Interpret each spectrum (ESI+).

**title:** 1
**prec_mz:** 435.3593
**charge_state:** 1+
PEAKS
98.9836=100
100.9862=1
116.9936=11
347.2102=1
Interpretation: Ion formula C29H48NaO+; adduct and structure open. Class: Steroids and steroid derivatives. This ion alone may not settle the call. It comes off at 570 s.

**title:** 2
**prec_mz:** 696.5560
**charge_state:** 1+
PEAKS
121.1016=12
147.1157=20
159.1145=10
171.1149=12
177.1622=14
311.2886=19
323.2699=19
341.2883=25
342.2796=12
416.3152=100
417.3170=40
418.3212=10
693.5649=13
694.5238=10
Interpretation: Ion formula C44H74NO5+; adduct and structure open. It comes off at 556 s.
Structure candidates for C44H73NO5 [M+H]+, most likely first: CCCCCC=CCC=CCCCCCCCC(=O)OC1CCC2(C)C(CCC3C2CCC2(C)C(C(C)CCC(=O)NCC(=O)O)CCC32)C1: 0.19 | CCCCCC=CCC=CCCCCCCCC(=O)OC(COC(=O)CCCCCCCC=CCCCCCCCCO)Nc1ccccc1 (in silico): 0.05 | none of these: 0.76
Fragment ions: 416.3152 C26H42NO3+ | 323.2699 C24H35+ | 177.1622 C13H21+ | 171.1149 C13H15+ | 147.1157 C11H15+

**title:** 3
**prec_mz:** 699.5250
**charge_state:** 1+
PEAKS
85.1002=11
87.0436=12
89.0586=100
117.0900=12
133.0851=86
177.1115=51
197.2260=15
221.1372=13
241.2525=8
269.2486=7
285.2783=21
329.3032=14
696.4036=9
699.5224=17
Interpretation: Ion C36H75O12+, likely [M+H]+ of C36H74O12; structure open. Class: Organooxygen compounds. It comes off at 373 s.
Structure candidates for C36H74O12 [M+H]+, most likely first: CCCCCCCCCCCCCCOCCOCCOCCOCCOCCOCCOCCOCCOCCOCCOCCO: 0.47 | none of these: 0.53
Fragment ions: 699.5224 C36H75O12+ precursor | 329.3032 C20H41O3+ | 285.2783 C18H37O2+ | 221.1372 C10H21O5+ | 197.2260 C14H29+ | 177.1115 C8H17O4+ | 133.0851 C6H13O3+ | 117.0900 C6H13O2+ | 89.0586 C4H9O2+ | 87.0436 C4H7O2+ | 85.1002 C6H13+

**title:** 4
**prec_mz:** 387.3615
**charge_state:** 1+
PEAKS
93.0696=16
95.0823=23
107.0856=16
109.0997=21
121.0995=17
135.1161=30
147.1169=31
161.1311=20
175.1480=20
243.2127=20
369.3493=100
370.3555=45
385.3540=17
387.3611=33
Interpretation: Ion formula C27H47O+; adduct and structure open. It comes off at 545 s.
Structure candidates for C27H46O [M+H]+, most likely first: Cholestan-3-One, CC(C)CCCC(C)C1CCC2C3CCC4CC(=O)CCC4(C)C3CCC12C: 0.11 | CC(C)CCCC(C)C1CCC2C3CC(O)C45CC4CCC5(C)C3CCC12C: 0.08 | 5alpha-cholest-7-en-3beta-ol, CC(C)CCCC(C)C1CCC2C3=CCC4CC(O)CCC4(C)C3CCC21C: 0.07 | CC(C)CCCC(C)C1CCC2C3CC(=O)C4CCCCC4(C)C3CCC12C: 0.06 | CC(C)CCCC(C)C1CCC2C3C(CCC12C)C1(C)CCCC(O)C12CC32: 0.05 | none of these: 0.63
Fragment ions: 369.3493 C27H45+ (loss of H2O) | 175.1480 C13H19+ | 161.1311 C12H17+ | 135.1161 C10H15+ | 121.0995 C9H13+ | 109.0997 C8H13+ | 107.0856 C8H11+ | 93.0696 C7H9+

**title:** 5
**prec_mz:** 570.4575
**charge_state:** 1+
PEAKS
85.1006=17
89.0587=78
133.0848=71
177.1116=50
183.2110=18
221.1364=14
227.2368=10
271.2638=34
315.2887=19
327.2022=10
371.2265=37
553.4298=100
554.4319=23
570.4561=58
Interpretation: Ion C29H64NO9+, likely [M+NH4]+ of C29H60O9; structure open. Class: Organooxygen compounds. It comes off at 353 s.
Structure candidates for C29H60O9 [M+NH4]+, most likely first: CCCCCCCCCCCCCOCCOCCOCCOCCOCCOCCOCCOCCO: 0.33 | CC(C)CCCCCCCCCCOCCOCCOCCOCCOCCOCCOCCOCCO: 0.07 | none of these: 0.60
Fragment ions: 570.4561 C29H64NO9+ precursor | 553.4298 C29H61O9+ (loss of NH3) | 371.2265 C16H35O9+ (loss of C13H29N) | 221.1364 C10H21O5+ | 177.1116 C8H17O4+ | 133.0848 C6H13O3+ | 89.0587 C4H9O2+ | 85.1006 C6H13+

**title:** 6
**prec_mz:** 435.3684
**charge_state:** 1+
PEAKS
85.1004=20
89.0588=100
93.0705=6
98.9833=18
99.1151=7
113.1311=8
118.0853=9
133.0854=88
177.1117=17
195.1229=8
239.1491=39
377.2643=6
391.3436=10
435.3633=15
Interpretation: Ion C24H51O6+, likely [M+H]+ of C24H50O6; structure open. Class: Organooxygen compounds. It comes off at 382 s.
Structure candidates for C24H50O6 [M+H]+, most likely first: CCCCCCCCCCCCCCOCCOCCOCCOCCOCCO: 0.47 | none of these: 0.53
Fragment ions: 435.3633 C24H51O6+ precursor | 113.1311 C8H17+ | 85.1004 C6H13+

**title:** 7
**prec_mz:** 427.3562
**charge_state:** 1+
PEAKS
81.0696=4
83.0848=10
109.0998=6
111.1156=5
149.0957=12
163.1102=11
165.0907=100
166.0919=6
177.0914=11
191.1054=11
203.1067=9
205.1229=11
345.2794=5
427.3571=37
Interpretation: Ion formula C29H47O2+; adduct and structure open. Class: Prenol lipids. It comes off at 390 s.
Structure candidates for C29H46O2 [M+H]+, most likely first: CC(C)=CCCC(C)=CCCC(C)CCCC1(C)CCc2c(C)c(O)c(C)c(C)c2O1: 0.37 | none of these: 0.63
Fragment ions: 427.3571 C29H47O2+ precursor | 191.1054 C12H15O2+ | 165.0907 C10H13O2+ | 163.1102 C11H15O+ | 149.0957 C10H13O+ | 111.1156 C8H15+ | 109.0998 C8H13+ | 83.0848 C6H11+ | 81.0696 C6H9+

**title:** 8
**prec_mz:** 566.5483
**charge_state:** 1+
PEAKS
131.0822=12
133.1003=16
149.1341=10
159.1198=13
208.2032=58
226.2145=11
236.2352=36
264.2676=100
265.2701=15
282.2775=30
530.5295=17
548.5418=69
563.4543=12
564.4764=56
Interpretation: Cer 36:1;O2, C36H71NO3, [M+H]+; ceramide by its class-specific fragments. It comes off at 708 s.
Fragment ions: 282.2775 C18H36NO+ | 264.2676 C18H34N+ | 236.2352 C16H30N+ | 226.2145 C14H28NO+ | 133.1003 C10H13+

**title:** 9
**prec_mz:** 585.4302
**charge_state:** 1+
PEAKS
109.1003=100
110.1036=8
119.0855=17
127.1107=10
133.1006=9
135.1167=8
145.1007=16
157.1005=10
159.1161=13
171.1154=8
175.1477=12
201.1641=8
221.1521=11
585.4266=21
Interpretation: C40H56O3, [M+H]+: Antheraxanthin or an isomer (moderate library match). CC(C=CC=C(C)C=CC1=C(C)CC(O)CC1(C)C)=CC=CC=C(C)C=CC=C(C)C=CC12OC1(C)CC(O)CC2(C)C. It comes off at 426 s.
Fragment ions: 585.4266 C40H57O3+ precursor | 221.1521 C14H21O2+ | 175.1477 C13H19+ | 171.1154 C13H15+ | 159.1161 C12H15+ | 157.1005 C12H13+ | 145.1007 C11H13+ | 135.1167 C10H15+ | 133.1006 C10H13+ | 119.0855 C9H11+ | 109.1003 C8H13+

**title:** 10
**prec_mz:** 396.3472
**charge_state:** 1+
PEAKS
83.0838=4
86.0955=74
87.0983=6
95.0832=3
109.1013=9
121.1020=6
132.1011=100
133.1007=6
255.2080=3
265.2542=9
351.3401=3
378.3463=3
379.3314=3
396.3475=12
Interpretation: [M+H]+ of FA 18:1 amide of leucine, C24H45NO3; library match, given at the level the spectrum supports. It comes off at 408 s.
Fragment ions: 396.3475 C24H46NO3+ precursor | 133.1007 C10H13+ | 132.1011 C6H14NO2+ | 109.1013 C8H13+ | 86.0955 C5H12N+

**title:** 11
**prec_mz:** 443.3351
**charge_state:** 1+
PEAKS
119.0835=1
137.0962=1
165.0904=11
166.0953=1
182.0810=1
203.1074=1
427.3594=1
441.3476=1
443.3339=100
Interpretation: Ion C23H48NaO6+, likely [M+Na]+ of C23H48O6; structure open. This ion alone may not settle the call. It comes off at 357 s.
Fragment ions: 443.3339 C23H48NaO6+ precursor | 165.0904 C10H13O2+ | 137.0962 C9H13O+

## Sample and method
Organism or sample type: Homo sapiens
MS platform: maXis
Study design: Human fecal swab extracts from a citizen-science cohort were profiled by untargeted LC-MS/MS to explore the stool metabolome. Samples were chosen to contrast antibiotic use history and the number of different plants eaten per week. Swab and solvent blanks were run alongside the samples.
This injection: material: feces (swab extract); extract: 90% ethanol
Title: AMG 500 09202016
Accession: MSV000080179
